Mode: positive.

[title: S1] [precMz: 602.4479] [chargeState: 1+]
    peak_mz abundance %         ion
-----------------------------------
     87.044           5   C4H7O2+
     89.060           3
     99.081           2
    101.060          12   C5H9O2+
    101.096           2
    103.075         100  C5H11O2+
    115.075          10  C6H11O2+
    117.055           6   C5H9O3+
    117.091          51  C6H13O2+
    131.070          47  C6H11O3+
    145.086           8  C7H13O3+
    159.102           2
    161.117          46  C8H17O3+
    175.133          18  C9H19O3+
    219.159          18 C11H23O4+
    233.176           7 C12H25O4+
    277.201           2
    409.140           2
    447.347          10
$$$$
C29H64NO11+; most likely C29H60O11 as [M+NH4]+. No structure assigned. Observed at 509 s.

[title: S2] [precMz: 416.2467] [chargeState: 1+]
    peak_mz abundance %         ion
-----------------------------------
     79.054          14     C6H7+
     81.070          19     C6H9+
     88.039          11  C3H6NO2+
     91.054          14     C7H7+
     93.070          25     C7H9+
     95.086          18    C7H11+
    105.070          20     C8H9+
    107.086          18    C8H11+
    109.101           9    C8H13+
    117.070           9     C9H9+
    119.086          19    C9H11+
    121.101          23    C9H13+
    131.086          11   C10H11+
    133.101          28   C10H13+
    135.117          15   C10H15+
    145.101           9   C11H13+
    147.117          46   C11H15+
    149.132           8   C11H17+
    157.102          11   C12H13+
    161.096          11  C11H13O+
    171.117          15   C13H15+
    175.112           9  C12H15O+
    187.148           9   C14H19+
    189.164          30   C14H21+
    203.143           8  C14H19O+
    203.180          11   C15H23+
    213.164          28   C16H21+
    228.105          11 C11H18NO2S+ (loss of C10H20O3)
    231.175          31 C16H23O+ (loss of C5H15NO4S)
    263.200          39 C17H27O2+ (loss of C4H11NO3S)
    280.227           9 C17H30NO2+ (loss of C4H8O3S)
    338.215          15 C19H32NO2S+ (loss of C2H6O3)
    380.243           9 C21H34NO5+ (loss of H4S)
    384.221         100 C20H34NO4S+ (loss of CH4O)
    398.235          18
    416.250           7 precursor
$$$$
C21H38NO5S+; most likely C21H37NO5S as [M+H]+. No structure assigned. Observed at 510 s.

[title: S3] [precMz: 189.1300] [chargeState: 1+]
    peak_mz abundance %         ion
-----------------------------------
     79.054           8 C6H7+ (loss of C7H10O)
     88.953           2
     91.054           9 C7H7+ (loss of C6H10O)
     95.085           3 C7H11+ (loss of C6H6O)
    101.026           2
    105.070          17 C8H9+ (loss of C5H8O)
    107.049          12 C7H7O+ (loss of C6H10)
    107.085           3 C8H11+ (loss of C5H6O)
    108.057          50   C7H8O+•
    115.055           2 C9H7+ (loss of C4H10O)
    117.070           6 C9H9+ (loss of C4H8O)
    119.086          17 C9H11+ (loss of C4H6O)
    128.062           4
    129.070           4 C10H9+ (loss of C3H8O)
    131.086          17 C10H11+ (loss of C3H6O)
    133.065           4 C9H9O+ (loss of C4H8)
    133.101          13 C10H13+ (loss of C3H4O)
    140.048           3
    143.086          12 C11H11+ (loss of C2H6O)
    145.065           3 C10H9O+ (loss of C3H8)
    145.101          18 C11H13+ (loss of C2H4O)
    147.081          40 C10H11O+ (loss of C3H6)
    147.117          31 C11H15+ (loss of C2H2O)
    153.070           3
    156.094          13  C12H12+•
    159.117           3 C12H15+ (loss of CH2O)
    161.059           2
    161.096          26 C11H13O+ (loss of C2H4)
    161.133           3 C12H17+ (loss of CO)
    166.030           3
    171.081          11
    171.117          50 C13H15+ (loss of H2O)
    174.104           4
    189.128         100 precursor
$$$$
Composition C13H17O+; not identified further. Observed at 512 s.

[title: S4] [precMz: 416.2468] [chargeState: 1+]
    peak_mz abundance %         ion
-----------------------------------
     79.054          18     C6H7+
     81.070          28     C6H9+
     91.054          27     C7H7+
     93.070          30     C7H9+
     95.086          22    C7H11+
     97.065          10    C6H9O+
    105.070          37     C8H9+
    107.086          30    C8H11+
    109.101          16    C8H13+
    117.070          15     C9H9+
    119.086          22    C9H11+
    120.012          19 C3H6NO2S+
    121.101          18    C9H13+
    122.027           9 C3H8NO2S+
    123.081           7   C8H11O+
    131.086           9   C10H11+
    132.011           8 C4H6NO2S+
    133.101          36   C10H13+
    135.080           7   C9H11O+
    135.117          17   C10H15+
    147.117         100   C11H15+
    149.096           7  C10H13O+
    157.101          22   C12H13+
    159.048           7 C7H11O2S+
    170.064          17 C8H12NOS+
    171.117          20   C13H15+
    175.113          15  C12H15O+
    189.164          40   C14H21+
    203.143           8  C14H19O+
    213.164          55   C16H21+
    231.174          41 C16H23O+ (loss of C5H15NO4S)
    248.096          18 C10H18NO4S+ (loss of C11H20O)
    263.202          37 C17H27O2+ (loss of C4H11NO3S)
    338.214           7 C19H32NO2S+ (loss of C2H6O3)
    384.220          65 C20H34NO4S+ (loss of CH4O)
    398.235          41 C21H36NO4S+ (loss of H2O)
$$$$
C21H38NO5S+; most likely C21H37NO5S as [M+H]+. No structure assigned. Observed at 516 s.

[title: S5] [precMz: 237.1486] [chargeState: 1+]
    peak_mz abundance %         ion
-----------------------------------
     81.070           6 C6H9+ (loss of C8H12O3)
     83.049          16 C5H7O+ (loss of C9H14O2)
     93.070           4 C7H9+ (loss of C7H12O3)
     95.086           3
     99.044           4 C5H7O2+ (loss of C9H14O)
    105.070           4 C8H9+ (loss of C6H12O3)
    107.085           5 C8H11+ (loss of C6H10O3)
    109.101           4
    111.044         100 C6H7O2+ (loss of C8H14O)
    117.070           3
    119.086          15 C9H11+ (loss of C5H10O3)
    121.065           3
    121.101          18 C9H13+ (loss of C5H8O3)
    131.086           6 C10H11+ (loss of C4H10O3)
    133.101           8 C10H13+ (loss of C4H8O3)
    135.081           4
    135.117           4
    145.101           3
    149.096           4
    157.101           5 C12H13+ (loss of C2H8O3)
    159.081           5 C11H11O+ (loss of C3H10O2)
    159.117          20 C12H15+ (loss of C2H6O3)
    161.096           6 C11H13O+ (loss of C3H8O2)
    163.076           5 C10H11O2+ (loss of C4H10O)
    173.133           5 C13H17+ (loss of CH2O2 + H2O)
    177.091           6 C11H13O2+ (loss of C3H8O)
    177.128           9 C12H17O+ (loss of C2H4O2)
    179.107           7 C11H15O2+ (loss of C3H6O)
    179.143           5 C12H19O+ (loss of C2H2O2)
    183.117           4
    191.144           3
    201.128           5 C14H17O+ (loss of 2 H2O)
    205.086           5
    219.138          13 C14H19O2+ (loss of H2O)
    219.173           4
    237.148          12 precursor
$$$$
C14H21O3+; most likely C14H20O3 as [M+H]+. No structure assigned. Observed at 518 s.

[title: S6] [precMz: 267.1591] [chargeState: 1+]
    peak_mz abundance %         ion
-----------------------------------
     81.070           5 C6H9+ (loss of C9H14O4)
     93.070           6 C7H9+ (loss of C8H14O4)
     95.086           6 C7H11+ (loss of C8H12O4)
     97.029           6 C5H5O2+ (loss of C10H18O2)
    105.070           6 C8H9+ (loss of C7H14O4)
    107.086          14 C8H11+ (loss of C7H12O4)
    109.065           4 C7H9O+ (loss of C8H14O3)
    109.101           9 C8H13+ (loss of C7H10O4)
    111.044           6 C6H7O2+ (loss of C9H16O2)
    119.086          11 C9H11+ (loss of C6H12O4)
    121.065           6 C8H9O+ (loss of C7H14O3)
    121.101           4 C9H13+ (loss of C6H10O4)
    123.044         100 C7H7O2+ (loss of C8H16O2)
    123.080           5 C8H11O+ (loss of C7H12O3)
    133.065           5 C9H9O+ (loss of C6H14O3)
    133.101           8 C10H13+ (loss of C5H10O4)
    135.081           6 C9H11O+ (loss of C6H12O3)
    137.060           6 C8H9O2+ (loss of C7H14O2)
    143.086           4
    145.102           4
    147.081          15 C10H11O+ (loss of C5H12O3)
    151.076           4 C9H11O2+ (loss of C6H12O2)
    161.096           5 C11H13O+ (loss of C4H10O3)
    161.133          34 C12H17+ (loss of C3H6O4)
    171.117          15 C13H15+ (loss of C2H8O4)
    175.076           5
    179.143           5 C12H19O+ (loss of C3H4O3)
    189.128          32 C13H17O+ (loss of C2H6O3)
    199.112           9 C14H15O+ (loss of CH8O3)
    207.138          15 C13H19O2+ (loss of C2H4O2)
    217.123           8 C14H17O2+ (loss of CH6O2)
    221.154           5 C14H21O2+ (loss of CH2O2)
    235.133          34 C14H19O3+ (loss of CH4O)
    249.148           4
    253.144          90 C14H21O4+ (loss of CH2)
    267.158           4 precursor
$$$$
Composition C15H23O4+; not identified further. Observed at 520 s.

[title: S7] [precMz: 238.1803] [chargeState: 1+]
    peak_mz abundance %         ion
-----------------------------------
     79.054           4 C6H7+ (loss of C8H17NO2)
     81.070          15 C6H9+ (loss of C8H15NO2)
     85.029           3 C4H5O2+ (loss of C10H19N)
     93.070           8 C7H9+ (loss of C7H15NO2)
     95.086           8 C7H11+ (loss of C7H13NO2)
    100.076           4 C5H10NO+ (loss of C9H14O)
    102.055           5 C4H8NO2+ (loss of C10H16)
    105.070           9 C8H9+ (loss of C6H15NO2)
    107.086          14 C8H11+ (loss of C6H13NO2)
    111.081          60 C7H11O+ (loss of C7H13NO)
    119.086          24 C9H11+ (loss of C5H13NO2)
    121.102           4 C9H13+ (loss of C5H11NO2)
    123.117           8 C9H15+ (loss of C5H9NO2)
    130.065          14 C9H8N+ (loss of C5H16O2)
    133.101           5 C10H13+ (loss of C4H11NO2)
    135.117          19 C10H15+ (loss of C4H9NO2)
    147.081           3
    147.117           8 C11H15+ (loss of C3H9NO2)
    149.060           4
    160.120           4
    161.096           4 C11H13O+ (loss of C3H11NO)
    161.133          28 C12H17+ (loss of C2H7NO2)
    163.112          14 C11H15O+ (loss of C3H9NO)
    164.107          13 C10H14NO+ (loss of C4H10O)
    170.060           4
    177.128           4 C12H17O+ (loss of C2H7NO)
    178.132           4
    179.107          13 C11H15O2+ (loss of C3H9N)
    179.143           4 C12H19O+ (loss of C2H5NO)
    189.128          11 C13H17O+ (loss of CH7NO)
    197.117          38
    202.087           9
    206.124           4
    206.154          31 C13H20NO+ (loss of CH4O)
    221.154           5 C14H21O2+ (loss of NH3)
    238.180         100 precursor
$$$$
Composition C14H24NO2+; not identified further. Observed at 521 s.

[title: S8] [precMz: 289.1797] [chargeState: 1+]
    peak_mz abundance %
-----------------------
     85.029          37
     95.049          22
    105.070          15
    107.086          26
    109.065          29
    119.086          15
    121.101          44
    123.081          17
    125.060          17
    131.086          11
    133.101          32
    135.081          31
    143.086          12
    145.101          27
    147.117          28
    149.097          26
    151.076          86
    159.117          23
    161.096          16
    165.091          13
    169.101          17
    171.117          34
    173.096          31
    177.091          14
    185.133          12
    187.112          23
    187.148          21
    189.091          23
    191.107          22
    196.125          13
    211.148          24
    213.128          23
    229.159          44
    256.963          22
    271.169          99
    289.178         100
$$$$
No confident match or formula. Observed at 523 s.

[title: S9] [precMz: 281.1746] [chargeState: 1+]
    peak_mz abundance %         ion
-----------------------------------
     93.070          26 C7H9+ (loss of C9H16O4)
     95.086          22 C7H11+ (loss of C9H14O4)
    101.060          65 C5H9O2+ (loss of C11H16O2)
    105.070          31 C8H9+ (loss of C8H16O4)
    107.086          38 C8H11+ (loss of C8H14O4)
    109.102          28 C8H13+ (loss of C8H12O4)
    119.086          56 C9H11+ (loss of C7H14O4)
    121.101          51 C9H13+ (loss of C7H12O4)
    123.080          34 C8H11O+ (loss of C8H14O3)
    129.055          21 C6H9O3+ (loss of C10H16O)
    133.101          34 C10H13+ (loss of C6H12O4)
    135.117          28 C10H15+ (loss of C6H10O4)
    145.101          31 C11H13+ (loss of C5H12O4)
    147.081          36 C10H11O+ (loss of C6H14O3)
    147.117          37 C11H15+ (loss of C5H10O4)
    151.076          28 C9H11O2+ (loss of C7H14O2)
    157.102          27
    161.097          31 C11H13O+ (loss of C5H12O3)
    161.133          30 C12H17+ (loss of C4H8O4)
    163.148          27 C12H19+ (loss of C4H6O4)
    171.117          21 C13H15+ (loss of C3H10O4)
    175.075          37
    175.149          26 C13H19+ (loss of C3H6O4)
    185.133          32 C14H17+ (loss of C2H8O4)
    189.092          22
    189.128          36 C13H17O+ (loss of C3H8O3)
    193.086          38 C11H13O3+ (loss of C5H12O)
    203.144          39
    207.102          26 C12H15O3+ (loss of C4H10O)
    213.128          49 C15H17O+ (loss of CH8O3)
    221.118          20 C13H17O3+ (loss of C3H8O)
    221.154          39 C14H21O2+ (loss of C2H4O2)
    231.138          37 C15H19O2+ (loss of CH6O2)
    249.149          52 C15H21O3+ (loss of CH4O)
    263.161          34
    281.174         100 precursor
$$$$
Composition C16H25O4+; not identified further. Class: Prenol lipids. Observed at 524 s.

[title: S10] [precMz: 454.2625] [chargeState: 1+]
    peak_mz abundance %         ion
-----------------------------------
     79.055          59     C6H7+
     81.070          76     C6H9+
     88.039          52  C3H6NO2+
     91.054          76     C7H7+
     93.070          77     C7H9+
     95.086          51    C7H11+
    105.070          67     C8H9+
    107.086          41    C8H11+
    113.042          21    C6H9S+
    117.070         100     C9H9+
    119.086          79    C9H11+
    121.101          43    C9H13+
    129.070          37    C10H9+
    131.086          89   C10H11+
    133.101          55   C10H13+
    135.117          25   C10H15+
    143.086          43   C11H11+
    145.032          54  C6H9O2S+
    145.102          79   C11H13+
    147.117          30   C11H15+
    157.102          31   C12H13+
    159.117          55   C12H15+
    161.133          24   C12H17+
    162.059          70 C6H12NO2S+
    167.088          24  C10H15S+
    169.102          24   C13H13+
    171.117          43   C13H15+
    173.133          43   C13H17+
    174.059          22 C7H12NO2S+
    183.117          31   C14H15+
    185.133          26   C14H17+
    195.117          22   C15H15+
    199.149          25   C15H19+
    349.220          32 C21H33O2S+ (loss of C3H7NO3)
    436.253          99 C24H38NO4S+ (loss of H2O)
    447.348          27
$$$$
Composition C24H40NO5S+; not identified further. Observed at 525 s.

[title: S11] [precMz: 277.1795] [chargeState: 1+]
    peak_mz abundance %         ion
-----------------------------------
     79.054          11 C6H7+ (loss of C11H18O3)
     81.070          22 C6H9+ (loss of C11H16O3)
     91.054          10 C7H7+ (loss of C10H18O3)
     93.070          14 C7H9+ (loss of C10H16O3)
     95.086          18 C7H11+ (loss of C10H14O3)
    105.070          10 C8H9+ (loss of C9H16O3)
    107.086          11 C8H11+ (loss of C9H14O3)
    109.065          13 C7H9O+ (loss of C10H16O2)
    109.101           9 C8H13+ (loss of C9H12O3)
    117.070           9 C9H9+ (loss of C8H16O3)
    119.086          16 C9H11+ (loss of C8H14O3)
    121.101          16 C9H13+ (loss of C8H12O3)
    129.070           8 C10H9+ (loss of C7H16O3)
    131.086          16 C10H11+ (loss of C7H14O3)
    133.101          14 C10H13+ (loss of C7H12O3)
    135.081           7 C9H11O+ (loss of C8H14O2)
    137.096          11
    143.086          14 C11H11+ (loss of C6H14O3)
    145.101          11 C11H13+ (loss of C6H12O3)
    147.081           8 C10H11O+ (loss of C7H14O2)
    149.096           7 C10H13O+ (loss of C7H12O2)
    157.101           9 C12H13+ (loss of C5H12O3)
    159.117          10 C12H15+ (loss of C5H10O3)
    161.096          10 C11H13O+ (loss of C6H12O2)
    171.117           9 C13H15+ (loss of C4H10O3)
    175.147           9
    177.127           8
    185.133          15 C14H17+ (loss of C3H8O3)
    199.149          17 C15H19+ (loss of C2H6O3)
    201.164          11
    203.143           9
    217.159           8 C15H21O+ (loss of C2H4O2)
    227.144           9 C16H19O+ (loss of CH6O2)
    245.154          10 C16H21O2+ (loss of CH4O)
    259.206          15
    277.178         100 precursor
$$$$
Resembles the [M+H-H2O]+ spectrum of 12,15-dihydroxy-7-methyl-8-oxabicyclo[11.3.0]hexadeca-2,10-dien-9-one (CC1CCCC=CC2CC(O)CC2C(O)C=CC(=O)O1, m/z 263.1642); the precursor differs by +CH2. Ion formula C17H25O3+. The link is tentative. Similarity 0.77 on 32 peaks. Observed at 530 s.

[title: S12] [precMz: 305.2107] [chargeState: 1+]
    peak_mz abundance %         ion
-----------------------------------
     93.070          19     C7H9+
    105.070          28     C8H9+
    107.086          21 C8H11+ (loss of C11H18O3)
    109.065          85 C7H9O+ (loss of C12H20O2)
    109.101          20 C8H13+ (loss of C11H16O3)
    119.086          34 C9H11+ (loss of C10H18O3)
    121.101          28 C9H13+ (loss of C10H16O3)
    131.086          35 C10H11+ (loss of C9H18O3)
    133.101          24 C10H13+ (loss of C9H16O3)
    135.081          22 C9H11O+ (loss of C10H18O2)
    143.086          27 C11H11+ (loss of C8H18O3)
    145.101          40 C11H13+ (loss of C8H16O3)
    149.096          22 C10H13O+ (loss of C9H16O2)
    157.101          47 C12H13+ (loss of C7H16O3)
    161.096          20 C11H13O+ (loss of C8H16O2)
    169.101          23
    171.117          62 C13H15+ (loss of C6H14O3)
    173.096          22 C12H13O+ (loss of C7H16O2)
    173.133          44 C13H17+ (loss of C6H12O3)
    175.112          26 C12H15O+ (loss of C7H14O2)
    185.133          24 C14H17+ (loss of C5H12O3)
    187.112          24 C13H15O+ (loss of C6H14O2)
    189.128          41 C13H17O+ (loss of C6H12O2)
    197.133          57
    199.112          55
    203.143          46 C14H19O+ (loss of C5H10O2)
    204.151          24 C14H20O+•
    205.123          39 C13H17O2+ (loss of C6H12O)
    207.138          23 C13H19O2+ (loss of C6H10O)
    211.148          28 C16H19+ (loss of C3H10O3)
    213.164          44 C16H21+ (loss of C3H8O3)
    222.162          31 C14H22O2+•
    231.138          30 C15H19O2+ (loss of C4H10O)
    255.174          65 C18H23O+ (loss of CH6O2)
    287.200          67 C19H27O2+ (loss of H2O)
    305.210         100 precursor
$$$$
Composition C19H29O3+; not identified further. Observed at 530 s.

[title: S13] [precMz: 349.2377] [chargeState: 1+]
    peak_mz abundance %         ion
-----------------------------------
     79.055          69     C6H7+
     81.070          77     C6H9+
     91.054          80     C7H7+
     93.070          85     C7H9+
     95.049          28    C6H7O+
     95.086          81    C7H11+
    105.070          58     C8H9+
    107.086          78    C8H11+
    109.101          55    C8H13+
    117.070          66     C9H9+
    119.086          62    C9H11+
    121.101          49    C9H13+
    129.070          43    C10H9+
    131.086         100   C10H11+
    133.101          64   C10H13+
    135.081          47   C9H11O+
    143.086          51   C11H11+
    145.101          51   C11H13+
    147.081          35  C10H11O+
    147.117          28   C11H15+
    149.096          58  C10H13O+
    155.086          27 C12H11+ (loss of C9H22O4)
    157.101          42 C12H13+ (loss of C9H20O4)
    159.081          28 C11H11O+ (loss of C10H22O3)
    159.117          39 C12H15+ (loss of C9H18O4)
    161.096          31 C11H13O+ (loss of C10H20O3)
    169.101          36 C13H13+ (loss of C8H20O4)
    171.117          44 C13H15+ (loss of C8H18O4)
    173.133          27 C13H17+ (loss of C8H16O4)
    183.117          38 C14H15+ (loss of C7H18O4)
    185.133          32 C14H17+ (loss of C7H16O4)
    187.112          26
    197.132          30
    201.128          26
    281.190          29
    299.200          37
$$$$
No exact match. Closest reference: 7-hydroxy-1,4a-dimethyl-9-oxo-7-propan-2-yl-2,3,4,4b,5,6,10,10a-octahydrophenanthrene-1-carboxylic acid, CC(C)C1(O)C=C2C(=O)CC3C(C)(C(=O)O)CCCC3(C)C2CC1 ([M+H]+ 335.2217), shifted by +14.0157 (+CH2). That gives C21H32O4 ([M+H]+). Most simply one more CH2 (methylated form or homolog), position undetermined. The scaffold is a hypothesis. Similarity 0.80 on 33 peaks. Observed at 531 s.

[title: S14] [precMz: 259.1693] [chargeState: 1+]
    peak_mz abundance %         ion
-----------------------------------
     79.055          11 C6H7+ (loss of C11H16O2)
     81.070          13 C6H9+ (loss of C11H14O2)
     85.065           5 C5H9O+ (loss of C12H14O)
     91.054          16 C7H7+ (loss of C10H16O2)
     93.070          10 C7H9+ (loss of C10H14O2)
     95.086           4 C7H11+ (loss of C10H12O2)
    105.070          14 C8H9+ (loss of C9H14O2)
    107.086           5 C8H11+ (loss of C9H12O2)
    117.070          44 C9H9+ (loss of C8H14O2)
    119.086          10 C9H11+ (loss of C8H12O2)
    128.062           6
    129.070          26 C10H9+ (loss of C7H14O2)
    131.086          55 C10H11+ (loss of C7H12O2)
    133.101           5 C10H13+ (loss of C7H10O2)
    135.081           4 C9H11O+ (loss of C8H12O)
    141.070           6 C11H9+ (loss of C6H14O2)
    143.086          64 C11H11+ (loss of C6H12O2)
    145.101          35 C11H13+ (loss of C6H10O2)
    147.081           5 C10H11O+ (loss of C7H12O)
    155.086          11 C12H11+ (loss of C5H12O2)
    157.101          28 C12H13+ (loss of C5H10O2)
    159.117           4 C12H15+ (loss of C5H8O2)
    161.096           5 C11H13O+ (loss of C6H10O)
    167.086          16
    171.117          12 C13H15+ (loss of C4H8O2)
    175.112           6 C12H15O+ (loss of C5H8O)
    181.102          16 C14H13+ (loss of C3H10O2)
    183.117          34 C14H15+ (loss of C3H8O2)
    185.097          17 C13H13O+ (loss of C4H10O)
    185.133          67 C14H17+ (loss of C3H6O2)
    199.112          11 C14H15O+ (loss of C3H8O)
    199.148          29 C15H19+ (loss of C2H4O2)
    209.133          36 C16H17+ (loss of CH6O2)
    217.123           6 C14H17O2+ (loss of C3H6)
    227.144          54 C16H19O+ (loss of CH4O)
    259.170         100 precursor
$$$$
Composition C17H23O2+; not identified further. Observed at 534 s.

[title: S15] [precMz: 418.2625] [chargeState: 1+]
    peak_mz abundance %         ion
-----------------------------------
     79.055           8     C6H7+
     81.070          31     C6H9+
     83.086           7    C6H11+
     88.040           9  C3H6NO2+
     93.070          20     C7H9+
     95.086          36    C7H11+
    102.055          10  C4H8NO2+
    107.086          12    C8H11+
    109.101          37    C8H13+
    119.086           8    C9H11+
    120.011           7 C3H6NO2S+
    121.101          25    C9H13+
    123.117          17    C9H15+
    127.112          12   C8H15O+
    131.086          12   C10H11+
    133.101           8   C10H13+
    134.027          16 C4H8NO2S+
    135.081           8   C9H11O+
    135.117          13   C10H15+
    137.133           7   C10H17+
    145.101           9   C11H13+
    149.096          12  C10H13O+
    149.133          12   C11H17+
    159.117           7   C12H15+
    163.112           9  C11H15O+
    191.180          10   C14H23+
    215.180          19   C16H23+
    233.190          22 C16H25O+ (loss of C5H15NO4S)
    251.201          11 C16H27O2+ (loss of C5H13NO3S)
    265.163          10
    265.216          30 C17H29O2+ (loss of C4H11NO3S)
    282.244          12 C17H32NO2+ (loss of C4H8O3S)
    297.243           8 C18H33O3+ (loss of C3H7NO2S)
    340.231          10 C19H34NO2S+ (loss of C2H6O3)
    386.237         100 C20H36NO4S+ (loss of CH4O)
    400.252          40 C21H38NO4S+ (loss of H2O)
$$$$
C21H40NO5S+; most likely C21H39NO5S as [M+H]+. No structure assigned. Observed at 536 s.

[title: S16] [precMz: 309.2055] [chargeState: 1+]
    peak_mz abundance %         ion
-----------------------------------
     79.055          41     C6H7+
     81.070          57     C6H9+
     91.054          50     C7H7+
     93.070          55     C7H9+
     95.086          54    C7H11+
    105.070          49     C8H9+
    107.086          47    C8H11+
    117.070          52 C9H9+ (loss of C9H20O4)
    119.086          63 C9H11+ (loss of C9H18O4)
    121.101          38 C9H13+ (loss of C9H16O4)
    123.080          62 C8H11O+ (loss of C10H18O3)
    129.070          49 C10H9+ (loss of C8H20O4)
    131.086          88 C10H11+ (loss of C8H18O4)
    133.101          68 C10H13+ (loss of C8H16O4)
    135.081          33 C9H11O+ (loss of C9H18O3)
    143.086         100 C11H11+ (loss of C7H18O4)
    145.101          50 C11H13+ (loss of C7H16O4)
    147.081          41 C10H11O+ (loss of C8H18O3)
    149.096          45 C10H13O+ (loss of C8H16O3)
    157.101          50 C12H13+ (loss of C6H16O4)
    161.096          48 C11H13O+ (loss of C7H16O3)
    175.112          47 C12H15O+ (loss of C6H14O3)
    183.117          51
    185.097          32
    185.133          64
    199.149          59 C15H19+ (loss of C3H10O4)
    203.107          68
    209.134          44
    227.144          84 C16H19O+ (loss of C2H10O3)
    245.154          49 C16H21O2+ (loss of C2H8O2)
    249.148          32 C15H21O3+ (loss of C3H8O)
    259.169          62 C17H23O2+ (loss of CH6O2)
    277.144          39
    277.180          61 C17H25O3+ (loss of CH4O)
    291.195          90 C18H27O3+ (loss of H2O)
    309.204          79 precursor
$$$$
Composition C18H29O4+; not identified further. Observed at 536 s.

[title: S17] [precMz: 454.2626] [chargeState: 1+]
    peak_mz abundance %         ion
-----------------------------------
     79.055          73     C6H7+
     81.070          72     C6H9+
     88.040          43  C3H6NO2+
     91.054          86     C7H7+
     93.070         100     C7H9+
     95.086          49    C7H11+
    105.070          62     C8H9+
    107.086          55    C8H11+
    109.101          20    C8H13+
    117.070          85     C9H9+
    119.086          71    C9H11+
    121.101          57    C9H13+
    129.070          32    C10H9+
    131.086          99   C10H11+
    133.102          52   C10H13+
    135.117          25   C10H15+
    143.086          33   C11H11+
    145.102          50   C11H13+
    147.117          31   C11H15+
    149.096          24  C10H13O+
    155.086          22   C12H11+
    157.101          39   C12H13+
    159.117          47   C12H15+
    161.096          27  C11H13O+
    169.102          23   C13H13+
    171.117          35   C13H15+
    173.133          40   C13H17+
    181.102          22   C14H13+
    185.133          30   C14H17+
    195.117          21   C15H15+
    197.133          17   C15H17+
    199.112          18  C14H15O+
    199.148          24   C15H19+
    349.220          19 C21H33O2S+ (loss of C3H7NO3)
    436.252          96 C24H38NO4S+ (loss of H2O)
    447.348          20
$$$$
Composition C24H40NO5S+; not identified further. Observed at 537 s.

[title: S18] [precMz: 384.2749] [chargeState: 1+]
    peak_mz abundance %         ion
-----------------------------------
     79.054          28     C6H7+
     81.070          33     C6H9+
     91.054          64     C7H7+
     93.070          36     C7H9+
     95.086          34    C7H11+
    105.070          38     C8H9+
    107.086          34    C8H11+
    117.070          82     C9H9+
    119.086          43    C9H11+
    121.101          25    C9H13+
    129.070          35    C10H9+
    131.086          54   C10H11+
    133.101          77   C10H13+
    135.080          18   C9H11O+
    141.070          27    C11H9+
    143.086          39   C11H11+
    145.101          34   C11H13+
    149.096          33  C10H13O+
    155.086          20   C12H11+
    157.102          34   C12H13+
    159.081          19  C11H11O+
    159.117          32   C12H15+
    161.096         100  C11H13O+
    169.101          38   C13H13+
    171.117          23   C13H15+
    173.133          22   C13H17+
    179.107          20 C11H15O2+
    183.117          46   C14H15+
    185.097          17 C13H13O+ (loss of C8H25NO4)
    187.112          23 C13H15O+ (loss of C8H23NO4)
    197.133          21 C15H17+ (loss of C6H21NO5)
    201.127          31 C14H17O+ (loss of C7H21NO4)
    229.123          17
    236.129          16
    281.190          19 C20H25O+ (loss of CH13NO4)
    299.200          18 C20H27O2+ (loss of CH11NO3)
$$$$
C21H38NO5+; most likely C21H34O5 as [M+NH4]+. No structure assigned. Observed at 538 s.

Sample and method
Source: Pseudo-nitzschia delicatissima
Acquired on: Q-Exactive
Study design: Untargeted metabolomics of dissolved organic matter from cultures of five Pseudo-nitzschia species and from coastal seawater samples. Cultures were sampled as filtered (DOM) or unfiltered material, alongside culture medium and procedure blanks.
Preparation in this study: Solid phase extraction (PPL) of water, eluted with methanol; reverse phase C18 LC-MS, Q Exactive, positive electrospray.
Sample: material: culture dissolved organic matter; extract: unfiltered
Dataset: Pseudonitzschia Metabolomes
